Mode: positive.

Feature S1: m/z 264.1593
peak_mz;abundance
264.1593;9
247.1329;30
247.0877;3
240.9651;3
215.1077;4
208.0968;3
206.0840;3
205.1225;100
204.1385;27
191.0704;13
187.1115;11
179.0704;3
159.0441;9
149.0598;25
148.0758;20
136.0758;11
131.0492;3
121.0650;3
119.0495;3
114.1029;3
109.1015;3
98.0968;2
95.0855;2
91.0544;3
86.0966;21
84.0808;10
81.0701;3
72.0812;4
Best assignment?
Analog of 3-dimethylallyl-l-tyrosine (CC(C)=CCc1cc(CC(N)C(=O)O)ccc1O); mass difference +14.0157, +CH2. 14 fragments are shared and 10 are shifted. Ion C15H22NO3+, neutral C15H21NO3. The link is tentative. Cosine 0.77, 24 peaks. Eluted at 508 s.
Peak formulas, by exact mass: 264.1593 = C15H22NO3+ precursor; 247.1329 = C15H19O3+; 215.1077 = C14H15O2+; 208.0968 = C11H14NO3+; 205.1225 = C13H17O2+; 204.1385 = C13H18NO+; 191.0704 = C11H11O3+; 187.1115 = C13H15O+; 179.0704 = C10H11O3+; 149.0598 = C9H9O2+; 148.0758 = C9H10NO+; 136.0758 = C8H10NO+; 131.0492 = C9H7O+; 121.0650 = C8H9O+; 119.0495 = C8H7O+; 91.0544 = C7H7+

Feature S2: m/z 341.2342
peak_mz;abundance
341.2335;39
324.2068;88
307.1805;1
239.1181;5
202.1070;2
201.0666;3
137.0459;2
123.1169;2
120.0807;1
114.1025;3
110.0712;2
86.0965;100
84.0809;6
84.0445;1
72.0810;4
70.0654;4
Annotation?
Formula C20H28N4O ([M+H]+), rings plus double bonds: 9. No structure assigned. Eluted at 505 s.
Peak formulas, by exact mass: 341.2335 = C20H29N4O+ precursor; 324.2068 = C20H26N3O+; 239.1181 = C15H15N2O+; 86.0965 = C5H12N+; 84.0809 = C5H10N+

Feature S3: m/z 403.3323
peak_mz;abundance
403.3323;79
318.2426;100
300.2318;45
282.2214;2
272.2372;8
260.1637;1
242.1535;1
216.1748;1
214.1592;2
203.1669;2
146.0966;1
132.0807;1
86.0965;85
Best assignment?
Ion C25H43N2O2+, likely [M+H]+ of C25H42N2O2; structure open. Eluted at 508 s.
Peak formulas, by exact mass: 403.3323 = C25H43N2O2+ precursor; 318.2426 = C20H32NO2+; 300.2318 = C20H30NO+; 272.2372 = C19H30N+; 86.0965 = C5H12N+

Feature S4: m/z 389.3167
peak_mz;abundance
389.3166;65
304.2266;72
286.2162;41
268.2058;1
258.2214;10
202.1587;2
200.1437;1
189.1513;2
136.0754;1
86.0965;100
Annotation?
Ion C24H41N2O2+, likely [M+H]+ of C24H40N2O2; structure open. Eluted at 502 s.
Peak formulas, by exact mass: 389.3166 = C24H41N2O2+ precursor; 304.2266 = C19H30NO2+; 286.2162 = C19H28NO+; 258.2214 = C18H28N+; 86.0965 = C5H12N+

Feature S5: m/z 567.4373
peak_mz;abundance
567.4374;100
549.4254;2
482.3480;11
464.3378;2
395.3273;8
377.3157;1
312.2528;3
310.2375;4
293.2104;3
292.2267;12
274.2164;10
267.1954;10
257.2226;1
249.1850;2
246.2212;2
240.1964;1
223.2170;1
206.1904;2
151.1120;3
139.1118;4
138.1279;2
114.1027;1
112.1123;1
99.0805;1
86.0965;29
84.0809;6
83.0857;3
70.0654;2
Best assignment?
Composition C32H59N2O6+; not identified further. Eluted at 507 s.
Peak formulas, by exact mass: 567.4374 = C32H59N2O6+ precursor; 549.4254 = C32H57N2O5+; 482.3480 = C27H48NO6+; 464.3378 = C27H46NO5+; 395.3273 = C23H43N2O3+; 377.3157 = C23H41N2O2+; 312.2528 = C18H34NO3+; 310.2375 = C18H32NO3+; 293.2104 = C18H29O3+; 292.2267 = C18H30NO2+; 274.2164 = C18H28NO+; 267.1954 = C16H27O3+; 257.2226 = C14H29N2O2+; 249.1850 = C16H25O2+; 246.2212 = C17H28N+; 240.1964 = C14H26NO2+; 223.2170 = C14H27N2+; 206.1904 = C14H24N+; 151.1120 = C10H15O+; 139.1118 = C9H15O+; 138.1279 = C9H16N+; 112.1123 = C7H14N+; 99.0805 = C6H11O+; 86.0965 = C5H12N+; 84.0809 = C5H10N+; 83.0857 = C6H11+; 70.0654 = C4H8N+

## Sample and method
Species: Ampelomyces
Acquired on: Q Exactive
Preparation in this study: Extraction with methanol-water (1:1), amitriptyline internal standard, Scherzo column, Q Exactive, positive electrospray ionization.
Run details: time: 24 h; extract: methanol-water (1:1); material: fungal Mycelia; method: Scherzo column, positive ESI, Q Exactive
Study: Tomato Endophyte Positive Mode
